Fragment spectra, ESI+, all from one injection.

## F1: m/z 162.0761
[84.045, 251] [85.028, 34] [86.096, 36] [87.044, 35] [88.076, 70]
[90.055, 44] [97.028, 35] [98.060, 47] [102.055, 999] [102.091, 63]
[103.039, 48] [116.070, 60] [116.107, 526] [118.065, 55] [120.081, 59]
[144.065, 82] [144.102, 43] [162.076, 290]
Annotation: The ion is C6H12NO4+. Retention time: 0.4 min.
Peaks:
m/z 84.045 C4H6NO+ loss of C2H6O3
m/z 88.076 C4H10NO+ loss of C2H2O3
m/z 90.055 C3H8NO2+ loss of C3H4O2
m/z 98.060 C5H8NO+ loss of CH2O2 + H2O
m/z 102.055 C4H8NO2+ loss of C2H4O2
m/z 103.039 C4H7O3+ loss of C2H5NO
m/z 116.070 C5H10NO2+ loss of CH2O2
m/z 144.065 C6H10NO3+ loss of H2O
m/z 162.076 C6H12NO4+ (precursor)

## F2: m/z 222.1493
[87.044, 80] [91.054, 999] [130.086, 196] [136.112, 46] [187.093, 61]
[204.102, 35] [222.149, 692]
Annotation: The ion is C13H20NO2+. Retention time: 0.6 min.
Peaks:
m/z 87.044 C4H7O2+
m/z 91.054 C7H7+
m/z 130.086 C6H12NO2+ loss of C7H8
m/z 136.112 C9H14N+ loss of C4H6O2
m/z 222.149 C13H20NO2+ (precursor)

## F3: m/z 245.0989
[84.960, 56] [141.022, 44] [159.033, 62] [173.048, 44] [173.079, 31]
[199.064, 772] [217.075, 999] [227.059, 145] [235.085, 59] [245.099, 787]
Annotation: Not annotated. Retention time: 0.8 min.

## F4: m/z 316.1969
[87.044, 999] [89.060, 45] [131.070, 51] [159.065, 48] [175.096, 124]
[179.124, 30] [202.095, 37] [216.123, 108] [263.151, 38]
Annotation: The ion is C12H30NO8+. This ion alone may not settle the call. Retention time: 1.0 min.
Peaks:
m/z 87.044 C4H7O2+
m/z 89.060 C4H9O2+
m/z 131.070 C6H11O3+
m/z 159.065 C7H11O4+
m/z 216.123 C10H18NO4+

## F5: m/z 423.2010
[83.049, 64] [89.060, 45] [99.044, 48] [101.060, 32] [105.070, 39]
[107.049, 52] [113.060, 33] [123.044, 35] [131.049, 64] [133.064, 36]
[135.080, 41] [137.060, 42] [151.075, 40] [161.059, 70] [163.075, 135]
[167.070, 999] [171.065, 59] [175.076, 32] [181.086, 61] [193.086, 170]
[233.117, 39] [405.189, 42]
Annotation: The ion is C22H31O8+. Likely class: Dibenzylbutane lignans. Retention time: 3.0 min.
Peaks:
m/z 83.049 C5H7O+
m/z 89.060 C4H9O2+
m/z 99.044 C5H7O2+
m/z 107.049 C7H7O+
m/z 131.049 C9H7O+
m/z 135.080 C9H11O+
m/z 137.060 C8H9O2+
m/z 151.075 C9H11O2+
m/z 161.059 C10H9O2+
m/z 163.075 C10H11O2+
m/z 167.070 C9H11O3+
m/z 171.065 C8H11O4+
m/z 181.086 C10H13O3+
m/z 193.086 C11H13O3+

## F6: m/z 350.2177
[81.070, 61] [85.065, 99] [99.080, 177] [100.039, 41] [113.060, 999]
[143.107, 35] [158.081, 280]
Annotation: Precursor ion composition C16H32NO7+; no structure assigned. Retention time: 3.2 min.
Peaks:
m/z 81.070 C6H9+
m/z 85.065 C5H9O+
m/z 99.080 C6H11O+
m/z 113.060 C6H9O2+
m/z 158.081 C7H12NO3+

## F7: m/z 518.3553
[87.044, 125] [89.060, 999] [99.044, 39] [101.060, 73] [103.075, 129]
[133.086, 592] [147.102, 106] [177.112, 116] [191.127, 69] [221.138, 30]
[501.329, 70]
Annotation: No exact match. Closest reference: undecaethylene glycol, OCCOCCOCCOCCOCCOCCOCCOCCOCCOCCOCCO ([M+NH4]+ 520.3328), shifted by -1.9793 (+CH2 -O). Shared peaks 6, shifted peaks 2. Ion C23H52NO11+, neutral C23H48O11. The scaffold is a hypothesis. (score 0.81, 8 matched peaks). Retention time: 3.2 min.
Peaks:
m/z 87.044 C4H7O2+
m/z 89.060 C4H9O2+
m/z 133.086 C6H13O3+
m/z 177.112 C8H17O4+
m/z 221.138 C10H21O5+
m/z 501.329 C23H49O11+ loss of NH3

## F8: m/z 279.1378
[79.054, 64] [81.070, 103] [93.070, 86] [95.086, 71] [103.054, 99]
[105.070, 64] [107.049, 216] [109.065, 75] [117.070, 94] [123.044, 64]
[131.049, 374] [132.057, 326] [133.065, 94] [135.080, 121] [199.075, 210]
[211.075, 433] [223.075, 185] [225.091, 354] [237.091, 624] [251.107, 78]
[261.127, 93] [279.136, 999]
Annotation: Unknown. Retention time: 3.3 min.

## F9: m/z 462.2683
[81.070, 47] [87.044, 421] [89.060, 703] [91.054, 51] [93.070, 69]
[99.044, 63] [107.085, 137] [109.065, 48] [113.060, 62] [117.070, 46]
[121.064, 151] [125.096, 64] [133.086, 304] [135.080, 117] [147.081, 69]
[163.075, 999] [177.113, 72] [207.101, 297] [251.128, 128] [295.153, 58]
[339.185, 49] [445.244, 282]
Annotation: Ion C22H40NO9+, likely [M+NH4]+ of C22H36O9; structure open. Retention time: 3.5 min.
Peaks:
m/z 81.070 C6H9+
m/z 87.044 C4H7O2+
m/z 89.060 C4H9O2+
m/z 91.054 C7H7+
m/z 93.070 C7H9+
m/z 99.044 C5H7O2+
m/z 107.085 C8H11+
m/z 109.065 C7H9O+
m/z 113.060 C6H9O2+
m/z 117.070 C9H9+
m/z 121.064 C8H9O+
m/z 125.096 C8H13O+
m/z 133.086 C6H13O3+
m/z 135.080 C9H11O+
m/z 147.081 C10H11O+
m/z 163.075 C10H11O2+
m/z 177.113 C8H17O4+
m/z 207.101 C12H15O3+
m/z 251.128 C14H19O4+
m/z 445.244 C22H37O9+ loss of NH3

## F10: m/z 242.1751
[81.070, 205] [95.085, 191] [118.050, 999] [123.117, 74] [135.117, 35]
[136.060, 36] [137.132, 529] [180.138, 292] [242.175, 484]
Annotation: The ion is C13H24NO3+. Retention time: 3.6 min.
Peaks:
m/z 81.070 C6H9+
m/z 95.085 C7H11+
m/z 118.050 C4H8NO3+
m/z 123.117 C9H15+
m/z 137.132 C10H17+
m/z 180.138 C11H18NO+ loss of C2H6O2
m/z 242.175 C13H24NO3+ (precursor)

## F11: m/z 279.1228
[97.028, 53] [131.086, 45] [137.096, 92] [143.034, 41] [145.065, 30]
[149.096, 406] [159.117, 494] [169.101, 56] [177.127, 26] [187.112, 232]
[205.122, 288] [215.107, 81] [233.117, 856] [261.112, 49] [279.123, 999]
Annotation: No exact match. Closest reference: 8,9-epoxy-14-oxo-germacra-1,10E,4,5Z,7,11-trienolide, C=C1C(=O)OC2C=C(C)CCC=C(C=O)C3OC3C12 ([M+H]+ 261.1121), shifted by +18.0106 (+H2O). 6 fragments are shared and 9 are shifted. That gives C15H19O5+. The link is tentative. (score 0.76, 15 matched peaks). Retention time: 3.6 min.
Peaks:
m/z 131.086 C10H11+
m/z 149.096 C10H13O+
m/z 159.117 C12H15+
m/z 169.101 C13H13+
m/z 177.127 C12H17O+
m/z 187.112 C13H15O+ loss of C2H4O4
m/z 205.122 C13H17O2+ loss of C2H2O3
m/z 215.107 C14H15O2+ loss of CH2O2 + H2O
m/z 233.117 C14H17O3+ loss of CH2O2
m/z 261.112 C15H17O4+ loss of H2O
m/z 279.123 C15H19O5+ (precursor)

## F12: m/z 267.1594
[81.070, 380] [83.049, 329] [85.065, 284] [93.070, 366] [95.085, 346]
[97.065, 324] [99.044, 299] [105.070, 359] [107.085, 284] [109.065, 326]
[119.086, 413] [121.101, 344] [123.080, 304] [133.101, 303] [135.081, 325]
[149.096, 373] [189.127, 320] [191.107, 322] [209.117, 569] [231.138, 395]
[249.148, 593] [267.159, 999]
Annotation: Level 3: related to the [M+H-H2O]+ ion of Walleminone, C=C1CC(O)C(O)C(C)C(=O)CC2C1CC2(C)C, with +O2 (+31.9898 Da). (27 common, 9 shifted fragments) Ion formula C15H23O4+. The link is tentative. Retention time: 3.6 min.
Peaks:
m/z 81.070 C6H9+
m/z 83.049 C5H7O+
m/z 93.070 C7H9+
m/z 95.085 C7H11+
m/z 99.044 C5H7O2+
m/z 105.070 C8H9+
m/z 107.085 C8H11+
m/z 109.065 C7H9O+
m/z 119.086 C9H11+
m/z 121.101 C9H13+
m/z 123.080 C8H11O+
m/z 133.101 C10H13+
m/z 135.081 C9H11O+
m/z 191.107 C12H15O2+ loss of C3H8O2
m/z 209.117 C12H17O3+ loss of C3H6O
m/z 231.138 C15H19O2+ loss of 2 H2O
m/z 249.148 C15H21O3+ loss of H2O
m/z 267.159 C15H23O4+ (precursor)

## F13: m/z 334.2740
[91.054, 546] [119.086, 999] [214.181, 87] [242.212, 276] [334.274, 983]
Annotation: Ion C21H36NO2+, likely [M]+ of C21H36NO2; structure open. Retention time: 4.2 min.
Possible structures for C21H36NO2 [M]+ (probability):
C[N+](C)(CCCCCCCCCCCC(=O)O)Cc1ccccc1 (in silico): 0.12
CCc1ccc(C[N+](C)(C)CCCCCCCCCC(=O)O)cc1 (in silico): 0.04
none of these: 0.84
Peaks:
m/z 91.054 C7H7+
m/z 119.086 C9H11+
m/z 214.181 C12H24NO2+
m/z 242.212 C14H28NO2+ loss of C7H8
m/z 334.274 C21H36NO2+ (precursor)

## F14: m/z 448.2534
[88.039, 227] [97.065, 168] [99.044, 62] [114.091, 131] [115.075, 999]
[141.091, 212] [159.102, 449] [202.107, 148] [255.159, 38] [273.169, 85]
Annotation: Level 4: C21H38NO9+. Retention time: 4.4 min.
Peaks:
m/z 88.039 C3H6NO2+
m/z 97.065 C6H9O+
m/z 99.044 C5H7O2+
m/z 114.091 C6H12NO+
m/z 115.075 C6H11O2+
m/z 141.091 C8H13O2+
m/z 159.102 C8H15O3+
m/z 202.107 C9H16NO4+
m/z 273.169 C14H25O5+

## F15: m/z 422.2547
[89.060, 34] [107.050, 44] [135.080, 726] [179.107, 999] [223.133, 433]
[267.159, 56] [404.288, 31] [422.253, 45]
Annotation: Ion C23H36NO6+, likely [M+NH4]+ of C23H32O6; structure open. Retention time: 4.5 min.
Possible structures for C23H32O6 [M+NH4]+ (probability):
CC(C)(c1ccc(OCCOCCO)cc1)c1ccc(OCCOCCO)cc1: 0.18
CC(C)(c1ccc(OCCO)cc1)c1ccc(OCCOCCOCCO)cc1 (in silico): 0.18
none of these: 0.64
Peaks:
m/z 107.050 C7H7O+
m/z 135.080 C9H11O+
m/z 179.107 C11H15O2+
m/z 223.133 C13H19O3+
m/z 267.159 C15H23O4+
m/z 422.253 C23H36NO6+ (precursor)

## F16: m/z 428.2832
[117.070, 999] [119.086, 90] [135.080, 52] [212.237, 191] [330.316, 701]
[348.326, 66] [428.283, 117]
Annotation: C23H42NO4S+ fits the precursor and fragments; [M+H]+ of C23H41NO4S. Structure not assigned. Retention time: 5.2 min.
Peaks:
m/z 117.070 C9H9+
m/z 119.086 C9H11+
m/z 135.080 C9H11O+
m/z 212.237 C14H30N+
m/z 330.316 C23H40N+ loss of H2O4S
m/z 348.326 C23H42NO+ loss of SO3
m/z 428.283 C23H42NO4S+ (precursor)

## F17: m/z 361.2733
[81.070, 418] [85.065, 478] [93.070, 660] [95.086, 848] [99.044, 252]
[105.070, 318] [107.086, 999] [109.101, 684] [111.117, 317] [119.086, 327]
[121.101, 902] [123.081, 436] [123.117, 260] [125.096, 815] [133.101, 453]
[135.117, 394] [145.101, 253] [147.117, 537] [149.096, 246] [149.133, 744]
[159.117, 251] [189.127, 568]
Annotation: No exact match. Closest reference: FA 18:3;O2 ([M+H-H2O]+ 293.2111), shifted by +68.0626 (+C5H8). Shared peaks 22, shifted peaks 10. That gives C23H37O3+. Treat the relationship as a lead only. Retention time: 5.6 min.
Peaks:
m/z 81.070 C6H9+
m/z 85.065 C5H9O+
m/z 93.070 C7H9+
m/z 95.086 C7H11+
m/z 105.070 C8H9+
m/z 107.086 C8H11+
m/z 109.101 C8H13+
m/z 119.086 C9H11+
m/z 121.101 C9H13+
m/z 123.081 C8H11O+
m/z 123.117 C9H15+
m/z 125.096 C8H13O+
m/z 133.101 C10H13+
m/z 135.117 C10H15+
m/z 145.101 C11H13+
m/z 147.117 C11H15+
m/z 149.096 C10H13O+
m/z 149.133 C11H17+
m/z 159.117 C12H15+
m/z 189.127 C13H17O+

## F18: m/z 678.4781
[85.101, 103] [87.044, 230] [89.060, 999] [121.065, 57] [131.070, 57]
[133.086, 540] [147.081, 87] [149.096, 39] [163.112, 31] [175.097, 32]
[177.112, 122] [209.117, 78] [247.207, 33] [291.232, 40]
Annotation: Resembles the [M+NH4]+ spectrum of Nonoxynol-9 (CCCCCCCCCc1ccc(OCCOCCOCCOCCOCCOCCOCCOCCOCCO)cc1, m/z 634.4525); the precursor differs by +C2H4O. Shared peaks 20, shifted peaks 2. Ion C35H68NO11+, neutral C35H64O11. The link is tentative. Retention time: 5.9 min.
Peaks:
m/z 85.101 C6H13+
m/z 87.044 C4H7O2+
m/z 89.060 C4H9O2+
m/z 121.065 C8H9O+
m/z 131.070 C6H11O3+
m/z 133.086 C6H13O3+
m/z 147.081 C10H11O+
m/z 149.096 C10H13O+
m/z 163.112 C11H15O+
m/z 175.097 C8H15O4+
m/z 177.112 C8H17O4+
m/z 209.117 C12H17O3+
m/z 291.232 C19H31O2+

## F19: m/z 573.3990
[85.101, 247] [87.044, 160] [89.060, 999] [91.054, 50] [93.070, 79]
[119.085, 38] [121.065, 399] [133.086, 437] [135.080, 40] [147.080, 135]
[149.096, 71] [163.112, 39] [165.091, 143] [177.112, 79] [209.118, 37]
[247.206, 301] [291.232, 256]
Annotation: The ion is C31H57O9+. Retention time: 6.4 min.
Peaks:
m/z 85.101 C6H13+
m/z 87.044 C4H7O2+
m/z 91.054 C7H7+
m/z 93.070 C7H9+
m/z 121.065 C8H9O+
m/z 147.080 C10H11O+
m/z 149.096 C10H13O+
m/z 165.091 C10H13O2+
m/z 247.206 C17H27O+
m/z 291.232 C19H31O2+

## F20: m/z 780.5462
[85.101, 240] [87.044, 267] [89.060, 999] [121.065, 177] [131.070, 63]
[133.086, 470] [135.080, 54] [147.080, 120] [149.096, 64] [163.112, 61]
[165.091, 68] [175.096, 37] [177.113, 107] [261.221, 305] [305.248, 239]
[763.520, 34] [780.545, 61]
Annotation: Ion C40H78NO13+, likely [M+NH4]+ of C40H74O13; structure open. Retention time: 6.5 min.
Possible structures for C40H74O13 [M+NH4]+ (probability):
CCCCCCCCCCc1ccc(OCCOCCOCCOCCOCCOCCOCCOCCOCCOCCOCCOCCO)cc1 (in silico): 0.13
none of these: 0.87
Peaks:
m/z 85.101 C6H13+
m/z 87.044 C4H7O2+
m/z 89.060 C4H9O2+
m/z 121.065 C8H9O+
m/z 131.070 C6H11O3+
m/z 133.086 C6H13O3+
m/z 135.080 C9H11O+
m/z 147.080 C10H11O+
m/z 149.096 C10H13O+
m/z 163.112 C11H15O+
m/z 165.091 C10H13O2+
m/z 177.113 C8H17O4+
m/z 261.221 C18H29O+
m/z 305.248 C20H33O2+
m/z 780.545 C40H78NO13+ (precursor)

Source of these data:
Source given for the study: Homo sapiens
Mass spectrometer: Q Exactive
Preparation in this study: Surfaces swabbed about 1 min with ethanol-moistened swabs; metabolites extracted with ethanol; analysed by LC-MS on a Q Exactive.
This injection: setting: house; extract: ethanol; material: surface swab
Data set: Homechem LCMS data
